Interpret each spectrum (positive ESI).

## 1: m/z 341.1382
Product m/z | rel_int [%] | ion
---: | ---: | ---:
137.0597 | 100.0 | C8H9O2+
74.0970 | 40.3 | 
291.1010 | 13.7 | C19H15O3+ loss of CH6O2
175.0753 | 10.0 | C11H11O2+
138.0630 | 8.8 | 
187.0757 | 7.9 | C12H11O2+
189.0910 | 6.9 | C12H13O2+
95.0859 | 6.3 | C7H11+
323.1296 | 6.1 | 
263.1064 | 5.9 | C18H15O2+ loss of C2H6O3
107.0856 | 5.6 | C8H11+
341.1352 | 5.0 | C20H21O5+ precursor
81.0705 | 4.6 | C6H9+
121.1012 | 4.5 | 
151.0387 | 4.5 | C8H7O3+
119.0852 | 4.3 | C9H11+
105.0698 | 4.1 | C8H9+
133.1008 | 4.1 | 
ID: Ion formula C20H21O5+; adduct and structure open. RT = 324 s.
Structure candidates, most likely first: 0.23 pinoresinol, COc1cc(C2OCC3C(c4ccc(O)c(OC)c4)OCC23)ccc1O as [M+H-H2O]+; 0.03 COc1cc(C2OCC3C(c4ccc5c(c4)CO5)OCC23)ccc1O as [M+H]+; 0.74 other

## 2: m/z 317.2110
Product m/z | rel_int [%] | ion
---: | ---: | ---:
299.2003 | 100.0 | C20H27O2+ loss of H2O
317.2108 | 79.3 | C20H29O3+ precursor
271.2050 | 50.6 | C19H27O+ loss of CH2O2
301.2157 | 46.8 | 
147.0804 | 46.7 | C10H11O+
95.0859 | 42.5 | C7H11+
241.1587 | 33.1 | C17H21O+ loss of C3H8O2
81.0705 | 30.9 | C6H9+
109.1016 | 30.9 | C8H13+
121.1014 | 29.9 | 
149.0963 | 29.1 | 
107.0859 | 28.5 | C8H11+
145.1011 | 27.3 | 
133.1012 | 27.3 | 
119.0857 | 26.6 | C9H11+
257.1532 | 26.6 | C17H21O2+ loss of C3H8O
199.1122 | 24.1 | C14H15O+
93.0704 | 23.8 | C7H9+
ID: Ion formula C20H29O3+; adduct and structure open. RT = 326 s

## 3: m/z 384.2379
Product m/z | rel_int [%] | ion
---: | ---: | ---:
74.0970 | 100.0 | 
95.0861 | 13.6 | C7H11+
57.0705 | 11.5 | C4H9+
81.0703 | 11.3 | C6H9+
93.0703 | 11.2 | C7H9+
107.0858 | 10.9 | C8H11+
175.0754 | 10.8 | C11H11O2+
145.1013 | 10.0 | 
121.1013 | 9.5 | 
109.1015 | 9.5 | C8H13+
137.0596 | 8.8 | C8H9O2+
133.1011 | 8.6 | 
119.0855 | 8.3 | C9H11+
105.0700 | 8.3 | C8H9+
159.1168 | 7.8 | 
171.1166 | 7.8 | 
143.0851 | 7.1 | C11H11+
173.0957 | 6.7 | C12H13O+
ID: Ion formula C20H34NO6+; adduct and structure open. RT = 326 s

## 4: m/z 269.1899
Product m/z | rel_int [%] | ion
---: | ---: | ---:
185.1324 | 100.0 | C14H17+ loss of C5H8O
269.1891 | 83.6 | C19H25O+ precursor
171.1167 | 78.7 | 
197.1323 | 68.8 | C15H17+ loss of C4H8O
95.0859 | 65.2 | C7H11+
145.1012 | 63.7 | 
81.0704 | 61.7 | C6H9+
157.1012 | 53.6 | 
107.0858 | 50.6 | C8H11+
119.0857 | 49.8 | C9H11+
109.1014 | 48.2 | C8H13+
69.0704 | 47.8 | C5H9+
159.1167 | 47.2 | 
133.1011 | 46.6 | 
143.0854 | 44.2 | C11H11+
213.1630 | 41.8 | 
199.1480 | 41.7 | C15H19+ loss of C4H6O
211.1474 | 41.7 | C16H19+ loss of C3H6O
ID: Ion formula C19H25O+; adduct and structure open. RT = 326 s

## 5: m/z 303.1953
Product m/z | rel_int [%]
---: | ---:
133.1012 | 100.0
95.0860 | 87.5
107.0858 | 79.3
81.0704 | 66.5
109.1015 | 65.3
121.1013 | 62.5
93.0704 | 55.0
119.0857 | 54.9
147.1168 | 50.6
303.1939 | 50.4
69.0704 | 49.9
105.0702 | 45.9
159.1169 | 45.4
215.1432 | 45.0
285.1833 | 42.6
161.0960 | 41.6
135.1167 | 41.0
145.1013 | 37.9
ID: No confident match or formula. RT = 327 s

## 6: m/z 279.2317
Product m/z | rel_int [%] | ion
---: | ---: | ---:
81.0704 | 100.0 | C6H9+
95.0859 | 90.7 | C7H11+
67.0548 | 79.7 | C5H7+
109.1014 | 47.2 | C8H13+
69.0705 | 34.8 | C5H9+
93.0703 | 30.0 | C7H9+
121.1013 | 25.8 | 
279.2316 | 25.4 | C18H31O2+ precursor
107.0858 | 23.7 | C8H11+
123.1169 | 21.2 | 
135.1168 | 20.2 | 
79.0548 | 20.1 | C6H7+
83.0860 | 17.8 | C6H11+
55.0549 | 16.1 | C4H7+
261.2210 | 15.0 | C18H29O+ loss of H2O
147.1168 | 10.6 | 
133.1012 | 10.4 | 
97.1016 | 10.3 | C7H13+
ID: Ion formula C18H31O2+; adduct and structure open. Likely class: Fatty Acyls. RT = 328 s

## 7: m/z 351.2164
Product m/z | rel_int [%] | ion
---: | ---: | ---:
351.2156 | 100.0 | C20H31O5+ precursor
269.1898 | 44.6 | C19H25O+ loss of CH6O4
95.0860 | 42.3 | C7H11+
287.2000 | 38.6 | C19H27O2+ loss of CH2O2 + H2O
81.0704 | 33.0 | C6H9+
109.1015 | 30.6 | C8H13+
121.1014 | 30.3 | 
107.0858 | 28.9 | C8H11+
227.1794 | 28.0 | C17H23+
273.1847 | 26.8 | C18H25O2+ loss of C2H6O3
133.1012 | 25.7 | 
333.2056 | 25.6 | C20H29O4+ loss of H2O
74.0970 | 25.2 | 
251.1794 | 24.1 | C19H23+
93.0703 | 23.3 | C7H9+
119.0857 | 22.9 | C9H11+
147.1166 | 22.9 | 
245.1898 | 22.4 | C17H25O+
ID: C20H31O5+; most likely C20H30O5 as [M+H]+. No structure assigned. RT = 329 s.
Structure candidates for C20H30O5 [M+H]+, most likely first: 0.05 CC1C2=CC(=O)OC2(O)CC2C1C(O)CC1C(C)(CO)CCCC21C; 0.04 CC1(C(=O)O)CCCC2(C)C3CCC4(CO)CC3(CCC12)CC(=O)O4; 0.04 CC12CC3(CCC4C(C)(C(=O)O)CCCC4(C)C3CC1O)CC(=O)O2; 0.87 other

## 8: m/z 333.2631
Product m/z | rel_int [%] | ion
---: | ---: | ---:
81.0704 | 100.0 | C6H9+
95.0859 | 97.5 | C7H11+
67.0548 | 60.3 | C5H7+
109.1015 | 54.8 | C8H13+
279.2317 | 39.7 | C18H31O2+ loss of 3 H2O
69.0705 | 33.3 | C5H9+
123.1169 | 28.9 | 
121.1013 | 26.8 | 
261.2210 | 24.0 | C18H29O+ loss of H8O4
135.1170 | 23.3 | 
93.0702 | 23.1 | C7H9+
107.0858 | 22.2 | C8H11+
83.0861 | 18.8 | C6H11+
55.0549 | 17.2 | C4H7+
79.0548 | 15.7 | C6H7+
147.1167 | 13.5 | 
97.1015 | 12.7 | C7H13+
133.1012 | 12.0 | 
ID: C18H37O5+; most likely C18H36O5 as [M+H]+. No structure assigned. Likely class: Fatty Acyls. RT = 330 s.
Structure candidates for C18H36O5 [M+H]+, most likely first: 0.05 CCCCCC(O)C(O)CC(O)CCCCCCCCC(=O)O (in silico); 0.04 9,10,13-trihydroxystearic acid, CCCCCC(O)CCC(O)C(O)CCCCCCCC(=O)O; 0.03 9,12,13-trihydroxyoctadecanoic acid, CCCCCC(O)C(O)CCC(O)CCCCCCCC(=O)O (in silico); 0.88 other

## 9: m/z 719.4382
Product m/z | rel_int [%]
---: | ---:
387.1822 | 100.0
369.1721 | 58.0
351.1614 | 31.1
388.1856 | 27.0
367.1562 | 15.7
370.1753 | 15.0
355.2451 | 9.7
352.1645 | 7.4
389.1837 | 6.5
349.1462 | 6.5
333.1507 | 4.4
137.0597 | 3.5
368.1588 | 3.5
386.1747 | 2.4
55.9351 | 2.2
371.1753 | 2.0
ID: Unassigned. RT = 330 s

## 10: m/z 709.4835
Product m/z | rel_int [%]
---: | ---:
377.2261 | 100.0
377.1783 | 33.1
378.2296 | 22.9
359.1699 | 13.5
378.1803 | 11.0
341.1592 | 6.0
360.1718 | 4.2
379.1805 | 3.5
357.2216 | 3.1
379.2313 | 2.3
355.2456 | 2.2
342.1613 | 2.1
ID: Not annotated. RT = 331 s

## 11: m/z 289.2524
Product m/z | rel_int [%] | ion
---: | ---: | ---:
95.0859 | 100.0 | C7H11+
81.0704 | 71.7 | C6H9+
109.1015 | 62.0 | C8H13+
161.1324 | 59.0 | C12H17+
121.1013 | 56.2 | 
107.0858 | 53.4 | C8H11+
133.1012 | 48.6 | 
147.1167 | 48.3 | 
93.0704 | 47.9 | C7H9+
105.0701 | 46.2 | C8H9+
69.0705 | 46.1 | C5H9+
119.0856 | 43.1 | C9H11+
159.1169 | 38.4 | 
289.2525 | 33.9 | C20H33O+ precursor
135.1170 | 33.6 | 
145.1012 | 33.5 | 
173.1325 | 32.3 | 
123.1172 | 28.5 | 
ID: Ion formula C20H33O+; adduct and structure open. RT = 332 s

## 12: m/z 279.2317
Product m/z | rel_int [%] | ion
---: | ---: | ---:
81.0704 | 100.0 | C6H9+
95.0859 | 85.5 | C7H11+
67.0549 | 72.2 | C5H7+
109.1014 | 46.1 | C8H13+
69.0705 | 38.3 | C5H9+
279.2316 | 32.1 | C18H31O2+ precursor
93.0703 | 30.2 | C7H9+
107.0857 | 27.4 | C8H11+
121.1013 | 24.5 | 
135.1169 | 23.7 | 
123.1168 | 23.6 | 
79.0548 | 21.0 | C6H7+
261.2213 | 18.8 | C18H29O+ loss of H2O
55.0549 | 18.1 | C4H7+
83.0860 | 17.4 | C6H11+
119.0858 | 13.2 | C9H11+
147.1169 | 12.1 | 
105.0703 | 11.9 | C8H9+
ID: Ion formula C18H31O2+; adduct and structure open. Likely class: Fatty Acyls. RT = 333 s

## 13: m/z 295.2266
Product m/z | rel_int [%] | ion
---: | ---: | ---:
81.0704 | 100.0 | C6H9+
67.0548 | 88.9 | C5H7+
95.0859 | 85.1 | C7H11+
93.0703 | 67.1 | C7H9+
109.1014 | 54.3 | C8H13+
69.0705 | 51.1 | C5H9+
107.0858 | 46.6 | C8H11+
71.0861 | 44.9 | C5H11+
83.0860 | 43.9 | C6H11+
277.2161 | 43.5 | C18H29O2+ loss of H2O
55.0549 | 43.4 | C4H7+
121.1013 | 42.6 | 
145.1012 | 39.5 | 
79.0548 | 37.9 | C6H7+
111.0807 | 36.3 | C7H11O+
97.1016 | 34.7 | C7H13+
99.0808 | 30.6 | C6H11O+
135.1169 | 30.6 | 
ID: Ion formula C18H31O3+; adduct and structure open. RT = 334 s

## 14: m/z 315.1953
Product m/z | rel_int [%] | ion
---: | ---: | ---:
315.1952 | 100.0 | C20H27O3+ precursor
269.1896 | 59.4 | C19H25O+ loss of CH2O2
251.1790 | 40.5 | C19H23+ loss of CH2O2 + H2O
297.1847 | 36.9 | C20H25O2+ loss of H2O
145.1011 | 35.7 | 
195.1169 | 25.6 | C15H15+
95.0859 | 25.5 | C7H11+
149.0961 | 21.1 | 
81.0704 | 19.2 | C6H9+
109.1015 | 17.6 | C8H13+
236.1556 | 16.7 | C18H20+•
227.1427 | 15.8 | C16H19O+ loss of C4H8O2
211.1479 | 15.2 | C16H19+
107.0858 | 14.9 | C8H11+
175.1118 | 14.9 | C12H15O+
282.1611 | 14.8 | C19H22O2+•
187.1115 | 14.0 | C13H15O+
270.1928 | 13.5 | 
ID: Ion formula C20H27O3+; adduct and structure open. Likely class: Prenol lipids. RT = 334 s

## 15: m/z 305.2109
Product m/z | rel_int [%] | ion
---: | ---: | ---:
111.0807 | 100.0 | C7H11O+
123.0805 | 78.6 | C8H11O+
305.2108 | 70.9 | C19H29O3+ precursor
107.0859 | 68.4 | C8H11+
95.0860 | 67.0 | C7H11+
121.1013 | 66.5 | 
81.0705 | 64.7 | C6H9+
119.0857 | 64.1 | C9H11+
137.0960 | 58.3 | C9H13O+
147.1169 | 58.3 | 
135.0804 | 57.1 | C9H11O+
109.1015 | 53.7 | C8H13+
133.1012 | 51.3 | 
135.1170 | 50.0 | 
159.1167 | 48.6 | 
93.0702 | 47.8 | C7H9+
105.0701 | 45.9 | C8H9+
97.0652 | 41.2 | C6H9O+
ID: Ion formula C19H29O3+; adduct and structure open. RT = 334 s

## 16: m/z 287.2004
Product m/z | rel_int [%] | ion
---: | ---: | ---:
133.1012 | 100.0 | 
287.2005 | 49.6 | C19H27O2+ precursor
134.1046 | 11.5 | 
121.1013 | 10.2 | 
241.1948 | 10.1 | C18H25+ loss of CH2O2
105.0702 | 9.5 | C8H9+
119.0856 | 9.1 | C9H11+
109.1014 | 9.1 | C8H13+
95.0859 | 8.9 | C7H11+
81.0704 | 8.5 | C6H9+
107.0858 | 7.8 | C8H11+
147.1168 | 6.9 | 
185.1323 | 6.5 | C14H17+
93.0703 | 6.2 | C7H9+
159.1167 | 5.9 | 
69.0705 | 5.9 | C5H9+
199.1479 | 5.5 | C15H19+ loss of C4H8O2
145.1011 | 5.4 | 
ID: Ion formula C19H27O2+; adduct and structure open. RT = 335 s

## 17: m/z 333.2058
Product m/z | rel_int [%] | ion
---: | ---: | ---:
133.1012 | 100.0 | 
269.1897 | 41.1 | C19H25O+ loss of CH2O2 + H2O
107.0858 | 36.9 | C8H11+
241.1949 | 29.1 | C18H25+ loss of C2H4O4
121.1014 | 26.4 | 
95.0860 | 24.9 | C7H11+
185.1324 | 23.3 | C14H17+
333.2059 | 22.4 | C20H29O4+ precursor
287.2002 | 22.3 | C19H27O2+ loss of CH2O2
81.0704 | 21.2 | C6H9+
109.1015 | 20.8 | C8H13+
149.0961 | 20.4 | 
173.1325 | 19.4 | 
105.0702 | 18.8 | C8H9+
315.1955 | 18.3 | C20H27O3+ loss of H2O
147.1169 | 18.3 | 
93.0704 | 17.2 | C7H9+
119.0857 | 16.6 | C9H11+
ID: C20H29O4+; most likely C20H28O4 as [M+H]+. No structure assigned. RT = 335 s

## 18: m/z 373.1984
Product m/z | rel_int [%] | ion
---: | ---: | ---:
373.1981 | 100.0 | C20H30NaO5+ precursor
355.1877 | 37.2 | C20H28NaO4+ loss of H2O
95.0859 | 18.8 | C7H11+
81.0704 | 18.2 | C6H9+
74.0970 | 12.2 | 
151.0753 | 11.7 | C9H11O2+
67.0549 | 10.9 | C5H7+
356.1914 | 9.8 | 
109.1015 | 9.5 | C8H13+
121.1014 | 7.1 | 
107.0859 | 6.3 | C8H11+
93.0704 | 6.2 | C7H9+
133.1012 | 5.7 | 
69.0704 | 4.9 | C5H9+
119.0856 | 4.5 | C9H11+
137.0596 | 4.4 | C8H9O2+
123.1168 | 4.2 | 
357.2014 | 4.1 | 
ID: C20H30NaO5+; most likely C20H30O5 as [M+Na]+. No structure assigned. RT = 335 s.
Structure candidates for C20H30O5 [M+Na]+, most likely first: 0.05 CC1C(=O)C23CCC4C(C)(C(=O)O)CCCC4(C)C2(O)CC(O)C1C3; 0.05 Marrubic acid, CC1CC(O)C2C(C)(C(=O)O)CCCC2(C)C1(O)CCc1ccoc1; 0.90 other

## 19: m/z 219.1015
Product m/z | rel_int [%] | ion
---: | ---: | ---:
189.0907 | 100.0 | C12H13O2+ loss of CH2O
219.1011 | 95.7 | C13H15O3+ precursor
174.0674 | 55.0 | C11H10O2+•
201.0912 | 46.0 | C13H13O2+ loss of H2O
175.0750 | 44.8 | C11H11O2+ loss of C2H4O
131.0854 | 35.8 | 
159.0804 | 30.0 | C11H11O+ loss of C2H4O2
119.0857 | 27.3 | C9H11+
81.0704 | 25.2 | C6H9+
93.0705 | 24.1 | C7H9+
107.0858 | 22.6 | C8H11+
159.1173 | 21.6 | 
129.0700 | 21.5 | C10H9+ loss of C3H6O3
141.0698 | 20.7 | C11H9+ loss of C2H6O3
145.1009 | 20.2 | 
133.1013 | 20.0 | 
161.1322 | 19.8 | 
105.0701 | 19.4 | C8H9+
ID: Ion formula C13H15O3+; adduct and structure open. RT = 336 s

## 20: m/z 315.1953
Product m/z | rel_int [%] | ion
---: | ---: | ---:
315.1953 | 100.0 | C20H27O3+ precursor
269.1898 | 81.3 | C19H25O+ loss of CH2O2
95.0859 | 59.8 | C7H11+
81.0704 | 57.9 | C6H9+
271.2054 | 52.3 | C19H27O+ loss of CO2
109.1014 | 51.7 | C8H13+
147.0805 | 51.2 | C10H11O+
149.0962 | 50.9 | 
107.0858 | 46.0 | C8H11+
121.1014 | 44.9 | 
187.1120 | 44.3 | C13H15O+
145.1013 | 43.1 | 
119.0857 | 42.3 | C9H11+
147.1168 | 41.2 | 
133.1012 | 39.2 | 
253.1950 | 36.1 | C19H25+ loss of CH2O3
93.0704 | 35.6 | C7H9+
211.1484 | 35.6 | C16H19+
ID: Level 3: related to the [M+H-H2O]+ ion of 7-hydroxy-1,4a-dimethyl-9-oxo-7-propan-2-yl-2,3,4,4b,5,6,10,10a-octahydrophenanthrene-1-carboxylic acid, CC(C)C1(O)C=C2C(=O)CC3C(C)(C(=O)O)CCCC3(C)C2CC1, with -H2 (-2.0157 Da). That gives C20H27O3+. Treat the relationship as a lead only. RT = 340 s

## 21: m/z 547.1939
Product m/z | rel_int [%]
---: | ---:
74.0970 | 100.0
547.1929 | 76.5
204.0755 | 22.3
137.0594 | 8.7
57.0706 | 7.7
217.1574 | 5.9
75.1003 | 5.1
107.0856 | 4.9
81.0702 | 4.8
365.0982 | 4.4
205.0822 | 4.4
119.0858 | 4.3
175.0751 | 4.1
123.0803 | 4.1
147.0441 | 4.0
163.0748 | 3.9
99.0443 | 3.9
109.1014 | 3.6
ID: Not annotated. RT = 340 s

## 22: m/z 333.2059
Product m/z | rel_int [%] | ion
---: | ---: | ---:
333.2055 | 100.0 | C20H29O4+ precursor
287.2003 | 75.5 | C19H27O2+ loss of CH2O2
95.0859 | 70.9 | C7H11+
109.1015 | 61.8 | C8H13+
81.0704 | 59.7 | C6H9+
107.0859 | 51.8 | C8H11+
315.1950 | 51.0 | C20H27O3+ loss of H2O
121.1015 | 49.0 | 
269.1891 | 48.7 | 
149.0961 | 47.2 | 
133.1011 | 43.0 | 
93.0703 | 42.6 | C7H9+
145.1010 | 39.0 | 
119.0859 | 38.9 | C9H11+
147.1173 | 32.5 | 
69.0705 | 28.9 | C5H9+
67.0549 | 27.3 | C5H7+
105.0703 | 27.1 | C8H9+
ID: Ion formula C20H29O4+; adduct and structure open. RT = 340 s

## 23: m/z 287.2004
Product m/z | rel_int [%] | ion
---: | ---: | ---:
287.1998 | 100.0 | C19H27O2+ precursor
109.1015 | 84.9 | C8H13+
95.0859 | 84.9 | C7H11+
107.0859 | 73.7 | C8H11+
133.1011 | 67.7 | 
81.0704 | 67.6 | C6H9+
107.0495 | 63.9 | C7H7O+
119.0858 | 63.8 | C9H11+
121.1014 | 61.2 | 
173.1328 | 57.6 | 
93.0704 | 56.9 | C7H9+
159.1167 | 55.9 | 
147.0804 | 54.2 | C10H11O+
145.1011 | 53.8 | 
147.1167 | 53.7 | 
171.1170 | 46.6 | 
105.0703 | 46.1 | C8H9+
135.1166 | 43.5 | 
ID: Ion formula C19H27O2+; adduct and structure open. RT = 340 s

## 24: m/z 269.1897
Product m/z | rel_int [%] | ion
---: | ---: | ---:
269.1897 | 100.0 | C19H25O+ precursor
95.0859 | 53.2 | C7H11+
197.1325 | 46.9 | C15H17+ loss of C4H8O
171.1167 | 42.2 | 
211.1485 | 38.7 | C16H19+ loss of C3H6O
119.0858 | 38.2 | C9H11+
109.1015 | 37.6 | C8H13+
81.0704 | 37.3 | C6H9+
145.1012 | 35.7 | 
157.1011 | 33.7 | 
131.0857 | 33.6 | 
143.0855 | 32.9 | C11H11+
185.1325 | 31.4 | C14H17+ loss of C5H8O
159.1171 | 30.6 | 
107.0858 | 30.5 | C8H11+
147.0808 | 30.2 | C10H11O+
169.1010 | 29.8 | C13H13+
183.1173 | 29.7 | C14H15+ loss of C5H10O
ID: Ion formula C19H25O+; adduct and structure open. RT = 342 s

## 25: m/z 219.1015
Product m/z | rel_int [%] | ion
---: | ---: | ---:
189.0910 | 100.0 | C12H13O2+ loss of CH2O
219.1009 | 88.2 | C13H15O3+ precursor
174.0676 | 58.1 | C11H10O2+•
175.0750 | 56.8 | C11H11O2+ loss of C2H4O
201.0909 | 42.7 | C13H13O2+ loss of H2O
131.0857 | 38.0 | 
159.0804 | 30.9 | C11H11O+ loss of C2H4O2
159.1168 | 21.2 | 
157.0647 | 21.2 | C11H9O+ loss of C2H6O2
141.0697 | 20.8 | C11H9+ loss of C2H6O3
129.0701 | 20.5 | C10H9+ loss of C3H6O3
203.1433 | 18.8 | 
95.0858 | 18.6 | C7H11+
81.0703 | 17.9 | C6H9+
119.0854 | 17.5 | C9H11+
105.0701 | 17.4 | C8H9+
169.0652 | 17.4 | C12H9O+ loss of CH6O2
133.1013 | 16.8 | 
ID: Ion formula C13H15O3+; adduct and structure open. RT = 344 s

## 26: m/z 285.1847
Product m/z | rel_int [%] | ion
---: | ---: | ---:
147.0804 | 100.0 | C10H11O+
81.0704 | 56.7 | C6H9+
109.1015 | 54.7 | C8H13+
95.0859 | 52.9 | C7H11+
267.1750 | 51.9 | C19H23O+ loss of H2O
285.1845 | 51.2 | C19H25O2+ precursor
59.0498 | 50.8 | C3H7O+
161.0597 | 48.5 | C10H9O2+
133.1012 | 34.9 | 
107.0857 | 34.3 | C8H11+
119.0855 | 31.1 | C9H11+
225.1633 | 30.4 | C17H21+ loss of C2H4O2
159.1165 | 29.9 | 
209.1324 | 29.9 | C16H17+ loss of C3H8O2
227.1429 | 29.7 | C16H19O+ loss of C3H6O
145.1012 | 29.2 | 
171.1169 | 28.8 | 
121.1013 | 28.4 | 
ID: Ion formula C19H25O2+; adduct and structure open. RT = 346 s

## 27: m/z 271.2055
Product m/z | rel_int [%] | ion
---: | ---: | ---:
271.2057 | 100.0 | C19H27O+ precursor
199.1482 | 88.7 | C15H19+ loss of C4H8O
143.0855 | 78.8 | C11H11+
95.0859 | 59.0 | C7H11+
109.1015 | 49.3 | C8H13+
145.1012 | 47.3 | 
105.0701 | 46.5 | C8H9+
81.0704 | 45.8 | C6H9+
157.1011 | 45.7 | 
173.1324 | 43.2 | 
185.1325 | 43.1 | C14H17+ loss of C5H10O
131.0858 | 42.4 | 
119.0856 | 42.3 | C9H11+
159.1168 | 38.3 | 
107.0858 | 36.4 | C8H11+
171.1168 | 36.1 | 
147.1169 | 35.9 | 
227.1795 | 35.6 | C17H23+ loss of C2H4O
ID: Ion formula C19H27O+; adduct and structure open. RT = 347 s

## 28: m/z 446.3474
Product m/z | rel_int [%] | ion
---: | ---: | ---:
104.0709 | 100.0 | C4H10NO2+
74.0970 | 42.1 | C4H12N+
95.0859 | 31.0 | C7H11+
81.0704 | 27.5 | C6H9+
109.1014 | 17.5 | C8H13+
67.0548 | 14.1 | C5H7+
69.0705 | 10.0 | C5H9+
123.1169 | 8.1 | 
83.0861 | 7.8 | C6H11+
93.0703 | 7.6 | C7H9+
121.1013 | 7.5 | 
107.0857 | 7.3 | C8H11+
135.1168 | 7.0 | 
392.3152 | 6.7 | 
102.0553 | 6.7 | C4H8NO2+
57.0706 | 6.2 | C4H9+
55.0549 | 5.7 | C4H7+
97.1015 | 5.5 | C7H13+
ID: Ion formula C24H48NO6+; adduct and structure open. RT = 348 s

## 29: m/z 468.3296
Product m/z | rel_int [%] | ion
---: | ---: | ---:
468.3291 | 100.0 | C24H47NNaO6+ precursor
74.0970 | 18.1 | C4H12N+
126.0526 | 8.4 | C4H9NNaO2+
296.1829 | 4.0 | C14H27NNaO4+
52.0353 | 4.0 | 
95.0859 | 2.8 | C7H11+
107.0858 | 2.6 | C8H11+
57.0705 | 2.4 | C4H9+
109.1012 | 2.4 | C8H13+
133.1010 | 2.3 | 
81.0703 | 2.1 | C6H9+
93.0702 | 2.1 | C7H9+
119.0855 | 2.0 | C9H11+
121.1013 | 1.9 | 
159.1169 | 1.8 | 
145.1011 | 1.8 | 
135.1170 | 1.6 | 
105.0700 | 1.5 | C8H9+
ID: Ion formula C24H47NNaO6+; adduct and structure open. Another ion of the same compound would help confirm this. RT = 348 s

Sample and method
Source given for the study: environmental samples
Acquired on: Q Exactive HF
Preparation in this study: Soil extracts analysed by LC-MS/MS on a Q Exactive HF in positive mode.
Method: positive mode LC-MS/MS, Q Exactive HF
Setting: forest
Material: forest soil
Data set: Tuebingen Forest Soil Meta-Metabolome
Keywords: Soil, Meta-Metabolome
